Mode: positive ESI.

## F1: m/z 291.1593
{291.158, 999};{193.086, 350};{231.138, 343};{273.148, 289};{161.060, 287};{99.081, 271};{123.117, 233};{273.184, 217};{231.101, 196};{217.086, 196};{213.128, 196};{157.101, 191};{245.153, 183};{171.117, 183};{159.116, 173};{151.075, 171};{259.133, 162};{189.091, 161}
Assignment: Ion formula C17H23O4+; adduct and structure open. Confidence 1.00. tR 536 s.
Assigned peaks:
291.158 = C17H23O4+ precursor
273.148 = C17H21O3+ (loss of H2O)
259.133 = C16H19O3+ (loss of CH4O)
245.153 = C16H21O2+ (loss of CH2O2)
231.138 = C15H19O2+ (loss of C2H4O2)
231.101 = C14H15O3+ (loss of C3H8O)
217.086 = C13H13O3+ (loss of C4H10O)
213.128 = C15H17O+ (loss of C2H6O3)
193.086 = C11H13O3+ (loss of C6H10O)
189.091 = C12H13O2+
171.117 = C13H15+
161.060 = C10H9O2+
159.116 = C12H15+
157.101 = C12H13+
151.075 = C9H11O2+
123.117 = C9H15+
99.081 = C6H11O+

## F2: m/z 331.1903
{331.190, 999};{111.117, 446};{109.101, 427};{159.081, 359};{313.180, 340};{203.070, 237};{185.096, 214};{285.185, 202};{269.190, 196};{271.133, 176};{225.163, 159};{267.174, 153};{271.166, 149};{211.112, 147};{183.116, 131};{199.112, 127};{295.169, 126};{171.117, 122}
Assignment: Ion formula C20H27O4+; adduct and structure open. Confidence 1.00. tR 538 s.
Assigned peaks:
331.190 = C20H27O4+ precursor
313.180 = C20H25O3+ (loss of H2O)
295.169 = C20H23O2+ (loss of 2 H2O)
285.185 = C19H25O2+ (loss of CH2O2)
271.133 = C17H19O3+ (loss of C3H8O)
269.190 = C19H25O+ (loss of CH2O3)
267.174 = C19H23O+ (loss of CH2O2 + H2O)
225.163 = C17H21+
211.112 = C15H15O+
203.070 = C12H11O3+
199.112 = C14H15O+
185.096 = C13H13O+
183.116 = C14H15+
171.117 = C13H15+
159.081 = C11H11O+
111.117 = C8H15+
109.101 = C8H13+

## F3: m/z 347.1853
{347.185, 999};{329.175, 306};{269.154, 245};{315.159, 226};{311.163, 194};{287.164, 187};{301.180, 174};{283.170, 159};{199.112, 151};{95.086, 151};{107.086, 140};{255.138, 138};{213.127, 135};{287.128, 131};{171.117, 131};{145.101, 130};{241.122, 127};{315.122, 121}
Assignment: Ion formula C20H27O5+; adduct and structure open. Confidence 1.00. tR 541 s.
Assigned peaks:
347.185 = C20H27O5+ precursor
329.175 = C20H25O4+ (loss of H2O)
315.159 = C19H23O4+ (loss of CH4O)
301.180 = C19H25O3+ (loss of CH2O2)
287.164 = C18H23O3+ (loss of C2H4O2)
287.128 = C17H19O4+ (loss of C3H8O)
283.170 = C19H23O2+ (loss of CH2O2 + H2O)
269.154 = C18H21O2+ (loss of C2H6O3)
255.138 = C17H19O2+ (loss of C3H8O3)
241.122 = C16H17O2+
213.127 = C15H17O+
199.112 = C14H15O+
171.117 = C13H15+
145.101 = C11H13+
107.086 = C8H11+
95.086 = C7H11+

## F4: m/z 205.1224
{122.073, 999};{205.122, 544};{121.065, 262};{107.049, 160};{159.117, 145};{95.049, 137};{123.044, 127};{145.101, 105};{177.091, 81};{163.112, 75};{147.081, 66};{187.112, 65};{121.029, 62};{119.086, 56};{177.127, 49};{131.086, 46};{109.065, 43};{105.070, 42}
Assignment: Ion formula C13H17O2+; adduct and structure open. Confidence 1.00. tR 541 s.
Assigned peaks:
205.122 = C13H17O2+ precursor
187.112 = C13H15O+ (loss of H2O)
177.127 = C12H17O+ (loss of CO)
177.091 = C11H13O2+ (loss of C2H4)
163.112 = C11H15O+ (loss of C2H2O)
159.117 = C12H15+ (loss of CH2O2)
147.081 = C10H11O+ (loss of C3H6O)
145.101 = C11H13+ (loss of C2H4O2)
131.086 = C10H11+ (loss of C3H6O2)
123.044 = C7H7O2+ (loss of C6H10)
122.073 = C8H10O+•
121.065 = C8H9O+ (loss of C5H8O)
121.029 = C7H5O2+ (loss of C6H12)
119.086 = C9H11+ (loss of C4H6O2)
109.065 = C7H9O+ (loss of C6H8O)
107.049 = C7H7O+ (loss of C6H10O)
105.070 = C8H9+
95.049 = C6H7O+

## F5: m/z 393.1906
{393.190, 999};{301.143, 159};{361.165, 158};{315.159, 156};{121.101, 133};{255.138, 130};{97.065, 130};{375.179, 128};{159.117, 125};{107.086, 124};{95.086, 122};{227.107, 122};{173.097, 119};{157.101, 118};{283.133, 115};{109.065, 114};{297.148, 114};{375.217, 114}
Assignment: C21H29O7+; most likely C21H28O7 as [M+H]+. No structure assigned. Confidence 0.83. tR 542 s.
Assigned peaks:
393.190 = C21H29O7+ precursor
375.179 = C21H27O6+ (loss of H2O)
361.165 = C20H25O6+ (loss of CH4O)
315.159 = C19H23O4+ (loss of C2H6O3)
301.143 = C18H21O4+ (loss of C3H8O3)
283.133 = C18H19O3+
255.138 = C17H19O2+
227.107 = C15H15O2+
173.097 = C12H13O+
159.117 = C12H15+
157.101 = C12H13+
121.101 = C9H13+
109.065 = C7H9O+
107.086 = C8H11+
97.065 = C6H9O+
95.086 = C7H11+
Candidates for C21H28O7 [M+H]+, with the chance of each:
Picrasin G, COC1=C(C)C2(O)CC(=O)OC3CC4C(C)CC(O)C(=O)C4(C)C(C1=O)C32C, p=6%
COC1=CC(=O)C2CC3OC(=O)CC4C(C)C(OC)C(O)C(C2(C)C1=O)C34C, p=4%
COC1C(=O)C=C(C)C2CC3OC(=O)CC4C(C)C(O)C5(O)OCC34C5C21C, p=3%
none of these, p=87%

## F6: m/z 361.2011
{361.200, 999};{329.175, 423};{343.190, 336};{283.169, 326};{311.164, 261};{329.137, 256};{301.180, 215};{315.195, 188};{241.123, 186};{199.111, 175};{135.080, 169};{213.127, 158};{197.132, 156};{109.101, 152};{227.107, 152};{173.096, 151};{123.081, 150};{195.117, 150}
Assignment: Ion formula C21H29O5+; adduct and structure open. Confidence 1.00. tR 550 s.
Assigned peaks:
361.200 = C21H29O5+ precursor
343.190 = C21H27O4+ (loss of H2O)
329.175 = C20H25O4+ (loss of CH4O)
315.195 = C20H27O3+ (loss of CH2O2)
311.164 = C20H23O3+ (loss of CH6O2)
301.180 = C19H25O3+ (loss of C2H4O2)
283.169 = C19H23O2+ (loss of C2H6O3)
241.123 = C16H17O2+
227.107 = C15H15O2+
213.127 = C15H17O+
199.111 = C14H15O+
197.132 = C15H17+
195.117 = C15H15+
173.096 = C12H13O+
135.080 = C9H11O+
123.081 = C8H11O+
109.101 = C8H13+

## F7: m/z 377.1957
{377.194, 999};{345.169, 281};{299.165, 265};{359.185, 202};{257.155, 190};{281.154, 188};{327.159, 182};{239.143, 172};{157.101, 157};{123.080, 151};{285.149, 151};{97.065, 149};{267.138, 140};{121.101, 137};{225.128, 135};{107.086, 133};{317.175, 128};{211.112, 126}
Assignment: Ion formula C21H29O6+; adduct and structure open. Class: Prenol lipids. Confidence 1.00. tR 551 s.
Assigned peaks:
377.194 = C21H29O6+ precursor
359.185 = C21H27O5+ (loss of H2O)
345.169 = C20H25O5+ (loss of CH4O)
327.159 = C20H23O4+ (loss of CH6O2)
317.175 = C19H25O4+ (loss of C2H4O2)
299.165 = C19H23O3+ (loss of C2H6O3)
285.149 = C18H21O3+ (loss of C3H8O3)
281.154 = C19H21O2+ (loss of C2H8O4)
267.138 = C18H19O2+
239.143 = C17H19O+
225.128 = C16H17O+
211.112 = C15H15O+
157.101 = C12H13+
123.080 = C8H11O+
121.101 = C9H13+
107.086 = C8H11+
97.065 = C6H9O+

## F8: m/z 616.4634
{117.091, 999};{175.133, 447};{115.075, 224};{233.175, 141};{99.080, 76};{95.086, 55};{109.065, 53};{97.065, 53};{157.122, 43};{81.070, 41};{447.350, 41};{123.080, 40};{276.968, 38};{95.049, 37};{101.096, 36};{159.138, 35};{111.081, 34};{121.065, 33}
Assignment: PPG (10), CC(O)COC(C)COC(C)COC(C)COC(C)COC(C)COC(C)COC(C)COC(C)COC(C)CO or a close isomer (C30H62O11, [M+NH4]+). Class: Organooxygen compounds. Confidence 0.92. tR 552 s.
Assigned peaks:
233.175 = C12H25O4+
175.133 = C9H19O3+
157.122 = C9H17O2+
117.091 = C6H13O2+
115.075 = C6H11O2+
109.065 = C7H9O+
99.080 = C6H11O+
97.065 = C6H9O+
95.086 = C7H11+
81.070 = C6H9+
Candidates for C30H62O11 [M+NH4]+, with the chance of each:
PPG (10), CC(O)COC(C)COC(C)COC(C)COC(C)COC(C)COC(C)COC(C)COC(C)COC(C)CO, p=47%
CC(O)COC(C)COC(C)COC(C)COC(C)COCC(C)OCC(C)OCC(C)OCC(C)OCC(C)O, p=10%
none of these, p=43%

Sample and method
Source given for the study: environmental samples
Mass spectrometer: Q Exactive
Material: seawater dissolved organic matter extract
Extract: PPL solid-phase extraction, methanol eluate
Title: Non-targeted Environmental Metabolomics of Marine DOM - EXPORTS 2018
